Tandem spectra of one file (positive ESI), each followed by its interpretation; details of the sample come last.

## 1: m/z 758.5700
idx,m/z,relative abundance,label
1,184.073,100,C5H15NO4P+
2,180.102,26,C10H14NO2+
3,152.107,17,C9H14NO+
4,86.097,10,C5H12N+
5,306.134,7,C16H20NO5+
6,185.077,6,
7,125.000,5,C2H6O4P+
8,184.051,4,
9,288.122,3,
10,177.054,3,
11,181.108,3,
12,210.149,2,
13,195.113,2,
14,196.097,2,
15,120.045,2,
16,163.041,2,
17,153.112,2,
18,324.149,2,
19,147.044,2,
20,127.041,2,
21,97.030,2,
22,168.104,2,
Result: [M+H]+ of PC 34:2, C42H80NO8P (rule-based lipid annotation). Elutes at 4.5 min.

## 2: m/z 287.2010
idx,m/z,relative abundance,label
1,287.200,100,C19H27O2+ (precursor)
2,243.211,31,C18H27+
3,106.087,25,
4,205.122,19,C13H17O2+
5,95.086,14,C7H11+
6,271.206,13,
7,81.070,10,C6H9+
8,241.195,10,C18H25+
9,109.101,9,C8H13+
10,88.076,8,
11,147.117,8,C11H15+
12,269.195,7,
13,123.117,7,C9H15+
14,161.135,6,
15,253.197,6,
16,159.117,6,C12H15+
17,131.086,6,C10H11+
18,173.133,6,C13H17+
19,133.101,5,C10H13+
20,121.101,5,C9H13+
21,97.102,5,C7H13+
22,145.101,5,C11H13+
Result: Ion formula C19H27O2+; adduct and structure open. Elutes at 4.5 min.

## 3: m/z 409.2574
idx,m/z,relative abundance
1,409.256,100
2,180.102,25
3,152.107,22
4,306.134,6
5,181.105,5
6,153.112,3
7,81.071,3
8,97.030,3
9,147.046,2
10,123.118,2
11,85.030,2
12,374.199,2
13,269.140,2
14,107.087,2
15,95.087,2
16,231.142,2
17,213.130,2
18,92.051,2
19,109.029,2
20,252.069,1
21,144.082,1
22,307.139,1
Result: Unassigned. Elutes at 4.6 min.

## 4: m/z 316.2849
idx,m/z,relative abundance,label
1,316.284,100,C18H38NO3+ (precursor)
2,280.263,34,C18H34NO+
3,298.274,17,C18H36NO2+
4,254.248,11,C16H32NO+
5,281.267,8,
6,95.086,8,C7H11+
7,181.049,7,
8,121.029,7,
9,81.070,6,C6H9+
10,273.105,6,
11,109.102,5,C8H13+
12,271.206,5,
13,243.211,5,
14,299.282,5,
15,198.222,4,C13H28N+
16,115.039,4,C5H7O3+
17,205.046,3,
18,255.255,3,
19,123.118,3,
20,83.050,3,
21,299.206,3,
22,99.046,2,
Result: Ion formula C18H38NO3+; adduct and structure open. Elutes at 4.4 min.

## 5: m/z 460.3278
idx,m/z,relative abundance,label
1,424.305,100,C24H42NO5+
2,442.316,64,C24H44NO6+
3,406.295,41,C24H40NO4+
4,394.294,35,
5,180.102,33,C10H14NO2+
6,425.307,32,
7,152.107,30,C9H14NO+
8,262.253,26,C18H32N+
9,443.319,25,
10,304.264,25,
11,120.081,24,C8H10N+
12,280.263,22,C18H34NO+
13,95.086,18,C7H11+
14,81.070,18,C6H9+
15,166.086,17,C9H12NO2+
16,274.253,15,
17,407.297,13,
18,119.086,12,C9H11+
19,395.298,12,
20,460.326,12,C24H46NO7+ (precursor)
21,133.065,11,C9H9O+
22,109.101,10,C8H13+
Result: Ion formula C24H46NO7+; adduct and structure open. Elutes at 4.6 min.

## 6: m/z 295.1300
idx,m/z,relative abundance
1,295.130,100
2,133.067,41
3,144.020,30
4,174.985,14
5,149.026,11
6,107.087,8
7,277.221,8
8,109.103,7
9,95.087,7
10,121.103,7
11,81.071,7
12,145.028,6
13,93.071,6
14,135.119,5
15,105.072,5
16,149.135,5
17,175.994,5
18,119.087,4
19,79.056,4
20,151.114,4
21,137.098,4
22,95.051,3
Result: No annotation. Elutes at 4.6 min.

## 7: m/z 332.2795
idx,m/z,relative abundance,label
1,116.071,100,C5H10NO2+
2,98.060,13,C5H8NO+
3,316.284,10,
4,117.074,7,
5,298.274,3,
6,95.086,2,
7,114.055,2,
8,81.070,2,
9,283.246,2,
10,280.263,2,
11,109.103,2,
12,87.045,2,
13,315.200,1,
14,90.056,1,
15,152.107,1,
16,115.060,1,
17,107.086,1,
18,93.070,1,
19,180.104,1,
20,121.101,1,
Result: Ion formula C18H38NO4+; adduct and structure open. Elutes at 4.6 min.

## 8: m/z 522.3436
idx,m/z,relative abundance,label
1,236.149,100,C10H22NO5+
2,504.332,42,C29H46NO6+
3,180.102,29,C10H14NO2+
4,152.107,23,C9H14NO+
5,505.335,17,
6,506.347,16,
7,306.133,7,C16H20NO5+
8,144.102,7,C7H14NO2+
9,237.153,6,
10,331.199,6,
11,486.321,6,C29H44NO5+
12,522.342,5,C29H48NO7+ (precursor)
13,93.070,4,
14,494.349,4,
15,119.086,3,
16,81.070,3,
17,135.080,3,
18,105.070,3,
19,218.138,3,
20,159.080,3,
21,85.029,3,
22,181.106,3,
Result: Formula only (level 4): ion C29H48NO7+; adduct uncertain. Elutes at 4.4 min.

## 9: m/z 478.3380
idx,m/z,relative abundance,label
1,180.102,100,C10H14NO2+
2,152.107,71,C9H14NO+
3,133.065,43,C9H9O+
4,460.326,36,C24H46NO7+
5,306.134,32,
6,206.102,26,C8H16NO5+
7,442.316,19,C24H44NO6+
8,340.284,15,C20H38NO3+
9,97.029,12,C5H5O2+
10,461.329,11,
11,105.070,11,C8H9+
12,86.061,11,C4H8NO+
13,478.344,11,
14,144.081,10,C10H10N+
15,424.304,8,
16,84.046,8,
17,443.320,8,
18,188.092,7,C8H14NO4+
19,181.105,7,
20,85.030,7,
21,288.124,6,
22,322.273,6,
Result: Ion formula probably C24H48NO8+. Elutes at 4.4 min.

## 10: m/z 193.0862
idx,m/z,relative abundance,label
1,161.060,100,C10H9O2+
2,133.065,65,C9H9O+
3,105.070,48,C8H9+
4,135.117,15,
5,152.107,14,
6,162.063,14,
7,135.044,11,C8H7O2+
8,193.086,10,C11H13O3+ (precursor)
9,180.102,10,
10,134.068,8,
11,115.054,7,C9H7+
12,107.086,5,C8H11+
13,133.101,5,
14,106.074,5,
15,175.148,4,
16,93.070,4,
17,166.123,4,
18,79.055,4,
19,177.054,4,
20,119.086,3,
21,143.061,3,
22,103.055,3,
Result: Ion formula C11H13O3+; adduct and structure open. Elutes at 4.4 min.

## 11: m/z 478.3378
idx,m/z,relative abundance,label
1,206.102,100,C8H16NO5+
2,460.327,80,C24H46NO7+
3,478.337,50,C24H48NO8+ (precursor)
4,442.316,37,C24H44NO6+
5,461.330,26,
6,86.061,24,C4H8NO+
7,340.285,20,C20H38NO3+
8,97.029,18,C5H5O2+
9,180.102,18,C10H14NO2+
10,462.340,17,
11,84.045,16,C4H6NO+
12,188.092,16,C8H14NO4+
13,186.076,14,C8H12NO4+
14,204.087,14,C8H14NO5+
15,152.107,13,C9H14NO+
16,424.306,13,C24H42NO5+
17,443.319,12,
18,318.300,11,C18H40NO3+
19,322.274,9,
20,207.106,9,
21,444.330,9,
22,144.065,8,C6H10NO3+
Result: Ion C24H48NO8+, likely [M+H]+ of C24H47NO8; structure open. Elutes at 4.6 min.

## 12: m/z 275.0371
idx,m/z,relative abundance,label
1,123.044,100,C7H7O2+
2,275.037,62,C14H11O4S+ (precursor)
3,125.006,31,C6H5OS+
4,153.000,21,C7H5O2S+
5,257.026,18,C14H9O3S+
6,233.154,12,
7,124.047,9,
8,97.011,8,C5H5S+
9,229.032,7,C13H9O2S+
10,165.001,6,C8H5O2S+
11,121.029,4,C7H5O2+
12,109.101,4,
13,95.086,3,
14,201.037,3,
15,258.030,3,
16,187.021,3,
17,154.008,3,
18,81.070,3,
19,234.157,3,
20,126.009,3,
21,247.043,2,
22,123.117,2,
Result: Ion C14H11O4S+, likely [M+H]+ of C14H10O4S; structure open. Elutes at 4.5 min.
Chance of each structure for C14H10O4S [M+H]+: 0.07 Ditropolonylsulfide, O=c1c(O)ccccc1Sc1ccccc(O)c1=O; 0.03 4-(4-formyl-2-hydroxyphenyl)sulfanyl-3-hydroxybenzaldehyde, O=Cc1ccc(Sc2ccc(C=O)cc2O)c(O)c1; 0.90 other

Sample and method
Organism or sample type: Zea mays
Instrument: Q-Exactive
Sample: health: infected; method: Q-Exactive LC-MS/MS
Data set: 3D-Maize I
